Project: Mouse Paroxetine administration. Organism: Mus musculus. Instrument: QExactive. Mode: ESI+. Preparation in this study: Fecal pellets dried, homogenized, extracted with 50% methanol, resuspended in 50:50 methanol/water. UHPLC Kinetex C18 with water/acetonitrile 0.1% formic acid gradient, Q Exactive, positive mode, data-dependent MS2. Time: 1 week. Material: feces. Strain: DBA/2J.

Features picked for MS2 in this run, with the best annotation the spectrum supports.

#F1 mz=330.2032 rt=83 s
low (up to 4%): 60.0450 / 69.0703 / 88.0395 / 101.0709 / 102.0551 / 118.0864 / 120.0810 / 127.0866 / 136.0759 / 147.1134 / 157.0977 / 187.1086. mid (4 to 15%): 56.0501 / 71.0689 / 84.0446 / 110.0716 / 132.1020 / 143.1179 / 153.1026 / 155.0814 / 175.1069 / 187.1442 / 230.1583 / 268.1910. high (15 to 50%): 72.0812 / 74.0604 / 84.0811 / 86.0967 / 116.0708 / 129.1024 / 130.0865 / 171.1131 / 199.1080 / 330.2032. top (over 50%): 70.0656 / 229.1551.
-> C15H28N3O5+; most likely C15H27N3O5 as [M+H]+. No structure assigned.
Peak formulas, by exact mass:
  330.2032: C15H28N3O5+ (precursor)
  229.1551: C11H21N2O3+ (C4H7NO2 lost)
  199.1080: C9H15N2O3+ (C6H13NO2 lost)
  187.1442: C9H19N2O2+ (C6H9NO3 lost)
  175.1069: C7H15N2O3+ (C8H13NO2 lost)
  171.1131: C8H15N2O2+ (C7H13NO3 lost)
  155.0814: C7H11N2O2+ (C8H17NO3 lost)
  153.1026: C8H13N2O+ (C7H15NO4 lost)
  143.1179: C7H15N2O+ (C8H13NO4 lost)
  132.1020: C6H14NO2+ (C9H14N2O3 lost)
  130.0865: C6H12NO2+
  116.0708: C5H10NO2+
  110.0716: C5H8N3+
  86.0967: C5H12N+
  84.0811: C5H10N+
  84.0446: C4H6NO+
  74.0604: C3H8NO+
  72.0812: C4H10N+
  70.0656: C4H8N+
  56.0501: C3H6N+

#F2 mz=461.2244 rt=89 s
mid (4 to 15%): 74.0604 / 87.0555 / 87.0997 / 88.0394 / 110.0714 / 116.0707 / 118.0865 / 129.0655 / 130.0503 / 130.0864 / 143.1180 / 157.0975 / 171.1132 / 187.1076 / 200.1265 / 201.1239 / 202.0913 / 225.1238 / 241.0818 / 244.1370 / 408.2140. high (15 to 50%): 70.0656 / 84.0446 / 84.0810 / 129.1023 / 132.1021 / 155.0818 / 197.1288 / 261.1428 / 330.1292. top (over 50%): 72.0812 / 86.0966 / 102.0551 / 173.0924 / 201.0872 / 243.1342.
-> C19H33N4O9+; most likely C19H32N4O9 as [M+H]+. No structure assigned. Class: Polypeptides.
Peak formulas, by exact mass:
  330.1292: C13H20N3O7+ (C6H13NO2 lost)
  243.1342: C11H19N2O4+
  241.0818: C10H13N2O5+
  225.1238: C11H17N2O3+
  201.1239: C9H17N2O3+
  201.0872: C8H13N2O4+
  197.1288: C10H17N2O2+
  187.1076: C8H15N2O3+
  173.0924: C7H13N2O3+
  171.1132: C8H15N2O2+
  157.0975: C7H13N2O2+
  155.0818: C7H11N2O2+
  143.1180: C7H15N2O+
  132.1021: C6H14NO2+
  130.0864: C6H12NO2+
  130.0503: C5H8NO3+
  129.0655: C5H9N2O2+
  118.0865: C5H12NO2+
  116.0707: C5H10NO2+
  110.0714: C5H8N3+
  102.0551: C4H8NO2+
  88.0394: C3H6NO2+
  87.0555: C3H7N2O+
  86.0966: C5H12N+
  84.0810: C5H10N+
  84.0446: C4H6NO+
  74.0604: C3H8NO+
  72.0812: C4H10N+
  70.0656: C4H8N+

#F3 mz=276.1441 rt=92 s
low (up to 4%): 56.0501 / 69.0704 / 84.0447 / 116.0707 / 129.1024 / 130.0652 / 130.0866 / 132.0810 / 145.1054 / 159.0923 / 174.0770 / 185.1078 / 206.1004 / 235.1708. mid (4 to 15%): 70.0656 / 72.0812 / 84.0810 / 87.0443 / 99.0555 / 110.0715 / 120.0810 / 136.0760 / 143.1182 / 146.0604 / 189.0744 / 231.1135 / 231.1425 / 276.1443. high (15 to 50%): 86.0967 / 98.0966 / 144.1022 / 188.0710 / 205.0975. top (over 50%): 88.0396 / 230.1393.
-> C12H22NO6+; most likely C12H21NO6 as [M+H]+. No structure assigned.
Peak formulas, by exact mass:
  276.1443: C12H22NO6+ (precursor)
  230.1393: C11H20NO4+ (CH2O2 lost)
  188.0710: C11H10NO2+ (CH12O4 lost)
  146.0604: C9H8NO+ (C3H14O5 lost)
  144.1022: C7H14NO2+ (C5H8O4 lost)
  136.0760: C8H10NO+ (C4H12O5 lost)
  98.0966: C6H12N+ (C6H10O6 lost)
  88.0396: C3H6NO2+ (C9H16O4 lost)
  87.0443: C4H7O2+ (C8H15NO4 lost)
  86.0967: C5H12N+ (C7H10O6 lost)
  84.0810: C5H10N+ (C7H12O6 lost)
  72.0812: C4H10N+
  70.0656: C4H8N+

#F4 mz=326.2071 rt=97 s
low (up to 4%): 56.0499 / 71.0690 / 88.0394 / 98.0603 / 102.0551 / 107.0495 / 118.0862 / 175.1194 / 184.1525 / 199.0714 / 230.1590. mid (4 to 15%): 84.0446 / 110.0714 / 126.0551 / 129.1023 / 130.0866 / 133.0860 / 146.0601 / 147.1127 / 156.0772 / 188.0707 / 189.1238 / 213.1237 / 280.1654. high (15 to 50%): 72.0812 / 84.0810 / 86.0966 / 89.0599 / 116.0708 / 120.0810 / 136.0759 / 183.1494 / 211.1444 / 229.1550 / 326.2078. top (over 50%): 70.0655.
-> C16H28N3O4+; most likely C16H27N3O4 as [M+H]+. No structure assigned.
Peak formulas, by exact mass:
  326.2078: C16H28N3O4+ (precursor)
  280.1654: C14H22N3O3+ (C2H6O lost)
  229.1550: C11H21N2O3+ (C5H7NO lost)
  213.1237: C10H17N2O3+ (C6H11NO lost)
  211.1444: C11H19N2O2+ (C5H9NO2 lost)
  189.1238: C8H17N2O3+ (C8H11NO lost)
  183.1494: C10H19N2O+ (C6H9NO3 lost)
  156.0772: C6H10N3O2+ (C10H18O2 lost)
  147.1127: C6H15N2O2+ (C10H13NO2 lost)
  146.0601: C9H8NO+ (C7H20N2O3 lost)
  136.0759: C8H10NO+ (C8H18N2O3 lost)
  130.0866: C6H12NO2+ (C10H16N2O2 lost)
  126.0551: C6H8NO2+
  116.0708: C5H10NO2+
  110.0714: C5H8N3+
  86.0966: C5H12N+
  84.0810: C5H10N+
  84.0446: C4H6NO+
  72.0812: C4H10N+
  70.0655: C4H8N+
Ranked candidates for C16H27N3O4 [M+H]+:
  Pro-Ile-Pro, CCC(C)C(NC(=O)C1CCCN1)C(=O)N1CCCC1C(=O)O 0.39
  Pro-Leu-Pro, CC(C)CC(NC(=O)C1CCCN1)C(=O)N1CCCC1C(=O)O 0.07
  Ile-Pro-Pro, CCC(C)C(N)C(=O)N1CCCC1C(=O)N1CCCC1C(=O)O 0.04
  not listed 0.50

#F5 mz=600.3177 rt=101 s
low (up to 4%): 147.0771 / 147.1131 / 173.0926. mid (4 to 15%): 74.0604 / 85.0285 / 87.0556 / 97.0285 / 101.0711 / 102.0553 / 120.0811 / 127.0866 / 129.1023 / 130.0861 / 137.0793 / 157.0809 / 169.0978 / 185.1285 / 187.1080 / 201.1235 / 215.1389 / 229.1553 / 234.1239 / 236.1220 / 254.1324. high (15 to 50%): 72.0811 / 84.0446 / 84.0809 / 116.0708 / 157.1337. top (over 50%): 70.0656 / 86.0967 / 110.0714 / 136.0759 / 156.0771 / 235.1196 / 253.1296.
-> C29H42N7O7+; most likely C29H41N7O7 as [M+H]+. No structure assigned. Class: Polypeptides.
Peak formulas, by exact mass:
  235.1196: C11H15N4O2+
  234.1239: C12H16N3O2+
  229.1553: C11H21N2O3+
  215.1389: C10H19N2O3+
  201.1235: C9H17N2O3+
  187.1080: C8H15N2O3+
  185.1285: C9H17N2O2+
  169.0978: C8H13N2O2+
  157.1337: C8H17N2O+
  156.0771: C6H10N3O2+
  136.0759: C8H10NO+
  130.0861: C6H12NO2+
  127.0866: C6H11N2O+
  116.0708: C5H10NO2+
  110.0714: C5H8N3+
  102.0553: C4H8NO2+
  101.0711: C4H9N2O+
  97.0285: C5H5O2+
  87.0556: C3H7N2O+
  86.0967: C5H12N+
  85.0285: C4H5O2+
  84.0809: C5H10N+
  84.0446: C4H6NO+
  74.0604: C3H8NO+
  72.0811: C4H10N+
  70.0656: C4H8N+

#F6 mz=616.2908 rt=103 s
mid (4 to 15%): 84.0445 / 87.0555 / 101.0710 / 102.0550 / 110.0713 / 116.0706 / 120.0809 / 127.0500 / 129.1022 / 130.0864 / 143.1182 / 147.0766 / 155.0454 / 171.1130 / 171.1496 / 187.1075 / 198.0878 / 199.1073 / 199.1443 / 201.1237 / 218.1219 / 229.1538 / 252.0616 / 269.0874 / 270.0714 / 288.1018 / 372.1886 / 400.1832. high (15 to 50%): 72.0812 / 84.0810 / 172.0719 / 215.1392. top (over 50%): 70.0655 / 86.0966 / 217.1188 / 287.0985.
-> C25H42N7O11+; most likely C25H41N7O11 as [M+H]+. No structure assigned. Class: Peptidomimetics.
Peak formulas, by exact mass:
  270.0714: C10H12N3O6+
  215.1392: C10H19N2O3+
  201.1237: C9H17N2O3+
  199.1443: C10H19N2O2+
  199.1073: C9H15N2O3+
  198.0878: C8H12N3O3+
  187.1075: C8H15N2O3+
  172.0719: C6H10N3O3+
  171.1496: C9H19N2O+
  171.1130: C8H15N2O2+
  155.0454: C6H7N2O3+
  147.0766: C5H11N2O3+
  143.1182: C7H15N2O+
  130.0864: C6H12NO2+
  127.0500: C5H7N2O2+
  116.0706: C5H10NO2+
  110.0713: C5H8N3+
  102.0550: C4H8NO2+
  101.0710: C4H9N2O+
  87.0555: C3H7N2O+
  86.0966: C5H12N+
  84.0810: C5H10N+
  84.0445: C4H6NO+
  72.0812: C4H10N+
  70.0655: C4H8N+

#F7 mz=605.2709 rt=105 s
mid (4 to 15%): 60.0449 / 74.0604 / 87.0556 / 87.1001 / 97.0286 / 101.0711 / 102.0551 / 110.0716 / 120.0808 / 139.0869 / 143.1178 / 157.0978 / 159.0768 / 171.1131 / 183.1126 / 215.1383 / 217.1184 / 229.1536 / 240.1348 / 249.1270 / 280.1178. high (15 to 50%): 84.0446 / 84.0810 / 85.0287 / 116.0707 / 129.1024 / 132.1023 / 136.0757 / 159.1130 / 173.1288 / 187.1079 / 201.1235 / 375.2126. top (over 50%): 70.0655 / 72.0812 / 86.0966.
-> Ion formula C29H38N6NaO7+; adduct and structure open. Another ion of the same compound would help confirm this.
Peak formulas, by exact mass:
  215.1383: C10H19N2O3+
  201.1235: C9H17N2O3+
  187.1079: C8H15N2O3+
  183.1126: C9H15N2O2+
  173.1288: C8H17N2O2+
  171.1131: C8H15N2O2+
  159.1130: C7H15N2O2+
  159.0768: C6H11N2O3+
  157.0978: C7H13N2O2+
  143.1178: C7H15N2O+
  139.0869: C7H11N2O+
  136.0757: C8H10NO+
  132.1023: C6H14NO2+
  116.0707: C5H10NO2+
  110.0716: C5H8N3+
  102.0551: C4H8NO2+
  101.0711: C4H9N2O+
  97.0286: C5H5O2+
  87.0556: C3H7N2O+
  86.0966: C5H12N+
  85.0287: C4H5O2+
  84.0810: C5H10N+
  84.0446: C4H6NO+
  74.0604: C3H8NO+
  72.0812: C4H10N+
  70.0655: C4H8N+
  60.0449: C2H6NO+

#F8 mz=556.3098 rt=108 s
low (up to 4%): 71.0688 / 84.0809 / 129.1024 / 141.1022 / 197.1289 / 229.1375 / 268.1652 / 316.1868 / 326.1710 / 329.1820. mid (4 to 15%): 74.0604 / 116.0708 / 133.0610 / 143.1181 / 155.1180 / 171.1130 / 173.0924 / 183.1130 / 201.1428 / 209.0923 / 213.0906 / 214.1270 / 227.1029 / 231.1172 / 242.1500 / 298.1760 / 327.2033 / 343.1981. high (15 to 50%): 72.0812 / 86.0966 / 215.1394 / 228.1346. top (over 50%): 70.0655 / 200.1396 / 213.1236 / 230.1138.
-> C24H42N7O8+; most likely C24H41N7O8 as [M+H]+. No structure assigned.
Peak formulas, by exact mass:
  343.1981: C15H27N4O5+
  242.1500: C11H20N3O3+
  228.1346: C10H18N3O3+
  215.1394: C10H19N2O3+
  213.1236: C10H17N2O3+
  213.0906: C14H13O2+
  209.0923: C10H13N2O3+
  200.1396: C9H18N3O2+
  183.1130: C9H15N2O2+
  173.0924: C7H13N2O3+
  171.1130: C8H15N2O2+
  155.1180: C8H15N2O+
  143.1181: C7H15N2O+
  133.0610: C4H9N2O3+
  116.0708: C5H10NO2+
  86.0966: C5H12N+
  74.0604: C3H8NO+
  72.0812: C4H10N+
  70.0655: C4H8N+

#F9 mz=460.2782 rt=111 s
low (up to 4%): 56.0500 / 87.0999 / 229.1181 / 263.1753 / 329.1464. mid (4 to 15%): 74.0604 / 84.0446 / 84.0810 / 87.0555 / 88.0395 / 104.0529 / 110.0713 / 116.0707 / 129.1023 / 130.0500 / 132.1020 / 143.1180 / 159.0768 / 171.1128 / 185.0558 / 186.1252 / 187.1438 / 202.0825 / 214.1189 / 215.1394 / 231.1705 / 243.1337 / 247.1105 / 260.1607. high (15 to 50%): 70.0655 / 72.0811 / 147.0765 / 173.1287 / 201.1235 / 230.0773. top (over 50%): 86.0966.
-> C20H38N5O7+; most likely C20H37N5O7 as [M+H]+. No structure assigned.
Peak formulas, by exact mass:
  260.1607: C11H22N3O4+
  243.1337: C11H19N2O4+
  231.1705: C11H23N2O3+
  230.0773: C8H12N3O5+
  215.1394: C10H19N2O3+
  214.1189: C9H16N3O3+
  202.0825: C7H12N3O4+
  201.1235: C9H17N2O3+
  187.1438: C9H19N2O2+
  185.0558: C7H9N2O4+
  173.1287: C8H17N2O2+
  171.1128: C8H15N2O2+
  159.0768: C6H11N2O3+
  147.0765: C5H11N2O3+
  143.1180: C7H15N2O+
  132.1020: C6H14NO2+
  130.0500: C5H8NO3+
  116.0707: C5H10NO2+
  110.0713: C5H8N3+
  88.0395: C3H6NO2+
  87.0555: C3H7N2O+
  86.0966: C5H12N+
  84.0810: C5H10N+
  84.0446: C4H6NO+
  74.0604: C3H8NO+
  72.0811: C4H10N+
  70.0655: C4H8N+

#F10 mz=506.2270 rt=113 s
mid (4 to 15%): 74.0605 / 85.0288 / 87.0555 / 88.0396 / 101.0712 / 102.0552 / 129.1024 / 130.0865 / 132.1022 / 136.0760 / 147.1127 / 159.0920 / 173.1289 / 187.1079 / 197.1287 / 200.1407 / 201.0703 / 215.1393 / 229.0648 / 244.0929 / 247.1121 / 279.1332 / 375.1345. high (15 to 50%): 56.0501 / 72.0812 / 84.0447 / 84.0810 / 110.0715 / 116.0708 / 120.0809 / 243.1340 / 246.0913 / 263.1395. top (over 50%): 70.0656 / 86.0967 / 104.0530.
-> C20H36N5O8S+; most likely C20H35N5O8S as [M+H]+. No structure assigned. Class: Polypeptides.
Peak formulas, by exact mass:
  375.1345: C14H23N4O6S+ (C6H13NO2 lost)
  279.1332: C14H19N2O4+
  263.1395: C14H19N2O3+
  244.0929: C9H14N3O5+
  243.1340: C11H19N2O4+
  215.1393: C10H19N2O3+
  197.1287: C10H17N2O2+
  187.1079: C8H15N2O3+
  173.1289: C8H17N2O2+
  159.0920: C10H11N2+
  147.1127: C6H15N2O2+
  136.0760: C8H10NO+
  132.1022: C6H14NO2+
  130.0865: C6H12NO2+
  116.0708: C5H10NO2+
  110.0715: C5H8N3+
  104.0530: C4H10NS+
  102.0552: C4H8NO2+
  101.0712: C4H9N2O+
  88.0396: C3H6NO2+
  87.0555: C3H7N2O+
  86.0967: C5H12N+
  85.0288: C4H5O2+
  84.0810: C5H10N+
  84.0447: C4H6NO+
  74.0605: C3H8NO+
  72.0812: C4H10N+
  70.0656: C4H8N+
  56.0501: C3H6N+
Ranked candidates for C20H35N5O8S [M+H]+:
  CCC(C)C(NC(=O)C(CCC(=O)O)NC(=O)C(CC(N)=O)NC(=O)C(N)CCSC)C(=O)O (in silico) 0.09
  CSCCC(N)C(=O)NC(CC(N)=O)C(=O)NC(CCC(=O)O)C(=O)NC(CC(C)C)C(=O)O (in silico) 0.06
  not listed 0.85

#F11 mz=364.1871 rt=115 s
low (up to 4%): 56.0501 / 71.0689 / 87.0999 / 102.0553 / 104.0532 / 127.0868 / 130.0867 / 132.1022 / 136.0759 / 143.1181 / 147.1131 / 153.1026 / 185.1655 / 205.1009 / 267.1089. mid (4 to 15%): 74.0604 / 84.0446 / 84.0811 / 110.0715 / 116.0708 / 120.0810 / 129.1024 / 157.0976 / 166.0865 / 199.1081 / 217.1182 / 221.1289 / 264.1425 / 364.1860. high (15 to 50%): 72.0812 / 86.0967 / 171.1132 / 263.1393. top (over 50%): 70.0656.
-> C18H26N3O5+; most likely C18H25N3O5 as [M+H]+. No structure assigned.
Peak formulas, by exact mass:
  364.1860: C18H26N3O5+ (precursor)
  263.1393: C14H19N2O3+ (C4H7NO2 lost)
  221.1289: C12H17N2O2+ (C6H9NO3 lost)
  217.1182: C9H17N2O4+ (C9H9NO lost)
  199.1081: C9H15N2O3+ (C9H11NO2 lost)
  171.1132: C8H15N2O2+ (C10H11NO3 lost)
  166.0865: C9H12NO2+ (C9H14N2O3 lost)
  157.0976: C7H13N2O2+
  116.0708: C5H10NO2+
  110.0715: C5H8N3+
  86.0967: C5H12N+
  84.0811: C5H10N+
  84.0446: C4H6NO+
  74.0604: C3H8NO+
  72.0812: C4H10N+
  70.0656: C4H8N+
Ranked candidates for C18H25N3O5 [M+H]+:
  Thr-Pro-Phe, CC(O)C(N)C(=O)N1CCCC1C(=O)NC(Cc1ccccc1)C(=O)O 0.14
  Thr-Phe-Pro, CC(O)C(N)C(=O)NC(Cc1ccccc1)C(=O)N1CCCC1C(=O)O 0.06
  Pro-Thr-Phe, CC(O)C(NC(=O)C1CCCN1)C(=O)NC(Cc1ccccc1)C(=O)O 0.05
  not listed 0.75

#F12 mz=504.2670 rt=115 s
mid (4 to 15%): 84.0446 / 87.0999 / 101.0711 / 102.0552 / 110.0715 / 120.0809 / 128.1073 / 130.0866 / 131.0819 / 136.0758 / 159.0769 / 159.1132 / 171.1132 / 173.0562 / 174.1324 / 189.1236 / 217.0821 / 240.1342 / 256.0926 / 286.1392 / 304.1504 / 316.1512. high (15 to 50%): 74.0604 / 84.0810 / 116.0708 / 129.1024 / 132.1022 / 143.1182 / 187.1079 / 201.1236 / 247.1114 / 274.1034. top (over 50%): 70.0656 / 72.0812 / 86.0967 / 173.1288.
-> C21H38N5O9+; most likely C21H37N5O9 as [M+H]+. No structure assigned.
Peak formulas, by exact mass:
  316.1512: C13H22N3O6+ (C8H16N2O3 lost)
  304.1504: C12H22N3O6+
  286.1392: C12H20N3O5+
  274.1034: C10H16N3O6+
  256.0926: C10H14N3O5+
  247.1114: C18H15O+
  240.1342: C11H18N3O3+
  217.0821: C8H13N2O5+
  201.1236: C9H17N2O3+
  189.1236: C8H17N2O3+
  187.1079: C8H15N2O3+
  173.1288: C8H17N2O2+
  173.0562: C6H9N2O4+
  171.1132: C8H15N2O2+
  159.1132: C7H15N2O2+
  159.0769: C6H11N2O3+
  143.1182: C7H15N2O+
  136.0758: C8H10NO+
  132.1022: C6H14NO2+
  131.0819: C5H11N2O2+
  130.0866: C6H12NO2+
  128.1073: C7H14NO+
  116.0708: C5H10NO2+
  110.0715: C5H8N3+
  102.0552: C4H8NO2+
  101.0711: C4H9N2O+
  86.0967: C5H12N+
  84.0810: C5H10N+
  84.0446: C4H6NO+
  74.0604: C3H8NO+
  72.0812: C4H10N+
  70.0656: C4H8N+
